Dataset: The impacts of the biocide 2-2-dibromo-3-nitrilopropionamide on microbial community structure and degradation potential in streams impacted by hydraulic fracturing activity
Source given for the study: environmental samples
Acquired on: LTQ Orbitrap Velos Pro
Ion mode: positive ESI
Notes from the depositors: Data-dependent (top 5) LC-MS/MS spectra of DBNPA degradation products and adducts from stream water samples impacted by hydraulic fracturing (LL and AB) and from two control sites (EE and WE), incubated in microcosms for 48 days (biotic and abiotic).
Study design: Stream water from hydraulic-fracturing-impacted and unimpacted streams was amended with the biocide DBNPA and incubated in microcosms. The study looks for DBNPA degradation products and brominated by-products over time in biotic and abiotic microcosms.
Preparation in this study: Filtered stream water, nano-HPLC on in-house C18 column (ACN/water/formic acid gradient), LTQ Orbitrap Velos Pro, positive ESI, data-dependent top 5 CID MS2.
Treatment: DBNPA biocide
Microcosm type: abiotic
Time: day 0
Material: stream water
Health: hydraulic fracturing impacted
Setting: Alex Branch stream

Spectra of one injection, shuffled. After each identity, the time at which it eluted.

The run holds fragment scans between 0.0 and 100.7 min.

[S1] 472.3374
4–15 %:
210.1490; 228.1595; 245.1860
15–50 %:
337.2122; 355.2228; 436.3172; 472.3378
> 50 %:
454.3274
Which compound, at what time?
Ion C24H46N3O6+, likely [M+H]+ of C24H45N3O6; structure open. Retention 41.5 min.
Assigned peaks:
- 210.1490 C12H20NO2+
- 228.1595 C12H22NO3+
- 245.1860 C12H25N2O3+
- 355.2228 C18H31N2O5+
- 436.3172 C24H42N3O4+ (2 H2O lost)
- 454.3274 C24H44N3O5+ (H2O lost)
- 472.3378 C24H46N3O6+ (precursor)

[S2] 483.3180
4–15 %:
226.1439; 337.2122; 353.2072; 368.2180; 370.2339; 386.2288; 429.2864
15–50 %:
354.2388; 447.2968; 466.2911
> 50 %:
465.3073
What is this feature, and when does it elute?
Ion C24H43N4O6+, likely [M+H]+ of C24H42N4O6; structure open. Retention 38.0 min.
Assigned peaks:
- 226.1439 C12H20NO3+
- 337.2122 C18H29N2O4+
- 353.2072 C18H29N2O5+
- 354.2388 C18H32N3O4+
- 368.2180 C18H30N3O5+
- 370.2339 C18H32N3O5+
- 386.2288 C18H32N3O6+ (C6H11N lost)
- 429.2864 C24H37N4O3+ (3 H2O lost)
- 447.2968 C24H39N4O4+ (2 H2O lost)
- 465.3073 C24H41N4O5+ (H2O lost)
- 466.2911 C24H40N3O6+ (NH3 lost)

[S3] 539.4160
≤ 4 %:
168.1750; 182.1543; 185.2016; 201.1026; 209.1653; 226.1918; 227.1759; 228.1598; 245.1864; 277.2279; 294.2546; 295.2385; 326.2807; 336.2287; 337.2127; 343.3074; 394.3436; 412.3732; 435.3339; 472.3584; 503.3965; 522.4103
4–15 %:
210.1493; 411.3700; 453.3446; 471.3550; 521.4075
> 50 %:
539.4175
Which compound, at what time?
Ion C29H55N4O5+, likely [M+H]+ of C29H54N4O5; structure open. Retention 39.8 min.
Assigned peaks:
- 168.1750 C11H22N+
- 182.1543 C11H20NO+
- 185.2016 C11H25N2+
- 201.1026 C12H13N2O+
- 209.1653 C12H21N2O+
- 210.1493 C12H20NO2+
- 226.1918 C12H24N3O+
- 227.1759 C12H23N2O2+
- 228.1598 C12H22NO3+
- 245.1864 C12H25N2O3+
- 277.2279 C17H29N2O+
- 294.2546 C17H32N3O+
- 295.2385 C17H31N2O2+
- 326.2807 C18H36N3O2+
- 336.2287 C18H30N3O3+
- 337.2127 C18H29N2O4+
- 343.3074 C18H39N4O2+
- 394.3436 C23H44N3O2+
- 411.3700 C23H47N4O2+
- 435.3339 C24H43N4O3+
- 471.3550 C24H47N4O5+ (C5H8 lost)
- 503.3965 C29H51N4O3+ (2 H2O lost)
- 521.4075 C29H53N4O4+ (H2O lost)
- 539.4175 C29H55N4O5+ (precursor)

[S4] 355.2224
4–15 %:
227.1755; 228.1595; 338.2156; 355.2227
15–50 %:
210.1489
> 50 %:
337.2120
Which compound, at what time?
Tentative composition C18H31N2O5+. Retention 37.2 min.
Assigned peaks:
- 210.1489 C12H20NO2+
- 227.1755 C12H23N2O2+
- 228.1595 C12H22NO3+
- 337.2120 C18H29N2O4+ (H2O lost)
- 355.2227 C18H31N2O5+ (precursor)

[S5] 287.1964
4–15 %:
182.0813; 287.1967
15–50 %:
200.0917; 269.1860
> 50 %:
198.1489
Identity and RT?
Ion C14H27N2O4+, likely [M+H]+ of C14H26N2O4; structure open. Likely class: Carboxylic acids and derivatives. Retention 40.9 min.
Assigned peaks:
- 198.1489 C11H20NO2+ (C3H7NO2 lost)
- 200.0917 C9H14NO4+ (C5H13N lost)
- 269.1860 C14H25N2O3+ (H2O lost)
- 287.1967 C14H27N2O4+ (precursor)

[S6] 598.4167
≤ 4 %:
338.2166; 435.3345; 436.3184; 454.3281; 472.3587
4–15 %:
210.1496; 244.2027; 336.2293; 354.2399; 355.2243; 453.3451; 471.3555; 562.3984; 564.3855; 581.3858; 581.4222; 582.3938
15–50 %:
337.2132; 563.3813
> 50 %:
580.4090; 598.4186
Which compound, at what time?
Ion C30H56N5O7+, likely [M+H]+ of C30H55N5O7; structure open. Likely class: Fatty Acyls. Retention 41.1 min.
Assigned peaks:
- 210.1496 C12H20NO2+
- 244.2027 C12H26N3O2+
- 336.2293 C18H30N3O3+
- 337.2132 C18H29N2O4+
- 354.2399 C18H32N3O4+
- 355.2243 C18H31N2O5+
- 454.3281 C24H44N3O5+
- 562.3984 C30H52N5O5+ (2 H2O lost)
- 563.3813 C30H51N4O6+ (H2O + NH3 lost)
- 580.4090 C30H54N5O6+ (H2O lost)
- 598.4186 C30H56N5O7+ (precursor)

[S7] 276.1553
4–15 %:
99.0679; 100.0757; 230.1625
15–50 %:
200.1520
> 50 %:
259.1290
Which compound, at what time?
C11H22N3O5+ fits the precursor and fragments; [M+H]+ of C11H21N3O5. Structure not assigned. Retention 38.4 min.
Assigned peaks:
- 100.0757 C5H10NO+
- 259.1290 C11H19N2O5+ (NH3 lost)

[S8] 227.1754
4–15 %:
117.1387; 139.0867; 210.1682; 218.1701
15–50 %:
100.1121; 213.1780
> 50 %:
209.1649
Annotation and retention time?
Ion C12H23N2O2+, likely [M+H]+ of C12H22N2O2; structure open. Retention 38.2 min.
Structure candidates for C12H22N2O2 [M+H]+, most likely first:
- 1,8-diazacyclotetradecane-2,7-dione, O=C1CCCCC(=O)NCCCCCCN1 0.12
- none of these 0.88
Assigned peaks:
- 100.1121 C6H14N+
- 117.1387 C6H17N2+
- 139.0867 C7H11N2O+ (C5H12O lost)
- 209.1649 C12H21N2O+ (H2O lost)

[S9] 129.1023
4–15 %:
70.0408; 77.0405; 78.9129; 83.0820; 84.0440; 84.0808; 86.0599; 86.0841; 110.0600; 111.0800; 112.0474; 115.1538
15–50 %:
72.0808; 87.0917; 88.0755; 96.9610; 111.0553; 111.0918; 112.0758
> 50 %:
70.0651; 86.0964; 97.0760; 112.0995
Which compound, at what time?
Composition C6H13N2O+; not identified further. Retention 37.1 min.
Assigned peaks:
- 70.0651 C4H8N+ (C2H5NO lost)
- 72.0808 C4H10N+ (C2H3NO lost)
- 84.0440 C4H6NO+ (C2H7N lost)
- 84.0808 C5H10N+ (CH3NO lost)
- 86.0599 C4H8NO+ (C2H5N lost)
- 86.0964 C5H12N+ (HNCO lost)
- 87.0917 C4H11N2+ (C2H2O lost)
- 88.0755 C4H10NO+ (C2H3N lost)
- 97.0760 C5H9N2+ (CH4O lost)
- 111.0918 C6H11N2+ (H2O lost)
- 112.0758 C6H10NO+ (NH3 lost)

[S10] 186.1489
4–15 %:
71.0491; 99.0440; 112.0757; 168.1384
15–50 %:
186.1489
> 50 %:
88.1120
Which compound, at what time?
Composition C10H20NO2+; not identified further. Retention 40.8 min.
Assigned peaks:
- 71.0491 C4H7O+
- 88.1120 C5H14N+ (C5H6O2 lost)
- 99.0440 C5H7O2+ (C5H13N lost)
- 112.0757 C6H10NO+ (C4H10O lost)
- 168.1384 C10H18NO+ (H2O lost)
- 186.1489 C10H20NO2+ (precursor)

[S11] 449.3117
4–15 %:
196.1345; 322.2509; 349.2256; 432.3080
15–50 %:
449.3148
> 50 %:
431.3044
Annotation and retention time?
Composition C24H41N4O4+; not identified further. Retention 37.5 min.
Assigned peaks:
- 196.1345 C11H18NO2+
- 431.3044 C24H39N4O3+ (H2O lost)
- 449.3148 C24H41N4O4+ (precursor)

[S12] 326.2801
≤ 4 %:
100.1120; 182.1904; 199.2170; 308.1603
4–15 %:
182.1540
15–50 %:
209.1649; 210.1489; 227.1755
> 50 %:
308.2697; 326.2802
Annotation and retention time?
Composition C18H36N3O2+; not identified further. Retention 37.8 min.
Structure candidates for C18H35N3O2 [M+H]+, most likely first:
- O=C1CCCCC(=O)NCCCCCCNCCCCCCN1 (in silico) 0.14
- none of these 0.86
Assigned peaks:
- 100.1120 C6H14N+
- 182.1540 C11H20NO+
- 182.1904 C12H24N+
- 199.2170 C12H27N2+
- 209.1649 C12H21N2O+
- 210.1489 C12H20NO2+
- 227.1755 C12H23N2O2+ (C6H13N lost)
- 308.2697 C18H34N3O+ (H2O lost)
- 326.2802 C18H36N3O2+ (precursor)

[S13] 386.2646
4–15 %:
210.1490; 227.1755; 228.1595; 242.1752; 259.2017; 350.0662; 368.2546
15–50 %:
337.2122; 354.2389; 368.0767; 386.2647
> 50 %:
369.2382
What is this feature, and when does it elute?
Ion C19H36N3O5+, likely [M+H]+ of C19H35N3O5; structure open. Retention 39.1 min.
Assigned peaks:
- 210.1490 C12H20NO2+
- 227.1755 C12H23N2O2+
- 228.1595 C12H22NO3+
- 242.1752 C13H24NO3+
- 259.2017 C13H27N2O3+
- 337.2122 C18H29N2O4+ (CH7NO lost)
- 354.2389 C18H32N3O4+ (CH4O lost)
- 368.2546 C19H34N3O4+ (H2O lost)
- 369.2382 C19H33N2O5+ (NH3 lost)
- 386.2647 C19H36N3O5+ (precursor)

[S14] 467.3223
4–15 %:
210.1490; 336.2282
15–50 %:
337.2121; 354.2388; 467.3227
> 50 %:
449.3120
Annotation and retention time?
Composition C24H43N4O5+; not identified further. Retention 38.5 min.
Assigned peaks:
- 210.1490 C12H20NO2+
- 336.2282 C18H30N3O3+
- 337.2121 C18H29N2O4+
- 354.2388 C18H32N3O4+
- 449.3120 C24H41N4O4+ (H2O lost)
- 467.3227 C24H43N4O5+ (precursor)

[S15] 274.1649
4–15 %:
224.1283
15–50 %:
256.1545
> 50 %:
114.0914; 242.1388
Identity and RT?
Ion C13H24NO5+, likely [M+H]+ of C13H23NO5; structure open. Retention 38.6 min.
Structure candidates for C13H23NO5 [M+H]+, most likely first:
- O=C(O)CCCCCNC(=O)CCCCCC(=O)O (in silico) 0.11
- 6-[(6-methoxy-6-oxohexyl)amino]-6-oxohexanoic acid, COC(=O)CCCCCNC(=O)CCCCC(=O)O 0.10
- none of these 0.79
Assigned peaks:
- 114.0914 C6H12NO+
- 224.1283 C12H18NO3+ (CH6O2 lost)
- 242.1388 C12H20NO4+ (CH4O lost)
- 256.1545 C13H22NO4+ (H2O lost)

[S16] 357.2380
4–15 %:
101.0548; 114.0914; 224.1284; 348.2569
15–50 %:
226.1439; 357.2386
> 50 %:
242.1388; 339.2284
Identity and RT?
Ion C18H33N2O5+, likely [M+H]+ of C18H32N2O5; structure open. Retention 37.5 min.
Assigned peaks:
- 114.0914 C6H12NO+
- 224.1284 C12H18NO3+
- 226.1439 C12H20NO3+
- 242.1388 C12H20NO4+
- 339.2284 C18H31N2O4+ (H2O lost)
- 357.2386 C18H33N2O5+ (precursor)

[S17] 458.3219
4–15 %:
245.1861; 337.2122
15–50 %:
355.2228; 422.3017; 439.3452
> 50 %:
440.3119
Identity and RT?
Ion C23H44N3O6+, likely [M+H]+ of C23H43N3O6; structure open. Retention 38.2 min.
Assigned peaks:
- 245.1861 C12H25N2O3+
- 355.2228 C18H31N2O5+
- 422.3017 C23H40N3O4+ (2 H2O lost)
- 440.3119 C23H42N3O5+ (H2O lost)

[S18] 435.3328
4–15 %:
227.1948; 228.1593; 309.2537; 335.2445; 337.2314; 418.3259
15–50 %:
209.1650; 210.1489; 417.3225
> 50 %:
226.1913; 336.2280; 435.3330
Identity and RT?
Composition C24H43N4O3+; not identified further. Another ion of the same compound would help confirm this. Retention 38.8 min.
Assigned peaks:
- 209.1650 C12H21N2O+
- 210.1489 C12H20NO2+
- 226.1913 C12H24N3O+
- 228.1593 C12H22NO3+
- 309.2537 C18H33N2O2+
- 335.2445 C18H31N4O2+
- 336.2280 C18H30N3O3+ (C6H13N lost)
- 417.3225 C24H41N4O2+ (H2O lost)
- 435.3330 C24H43N4O3+ (precursor)

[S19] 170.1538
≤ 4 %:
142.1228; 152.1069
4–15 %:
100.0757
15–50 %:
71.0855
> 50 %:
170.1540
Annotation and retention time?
Ion C10H20NO+, likely [M+H]+ of C10H19NO; structure open. Retention 37.0 min.
Assigned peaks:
- 71.0855 C5H11+ (C5H9NO lost)
- 100.0757 C5H10NO+ (C5H10 lost)
- 142.1228 C8H16NO+ (C2H4 lost)
- 170.1540 C10H20NO+ (precursor)
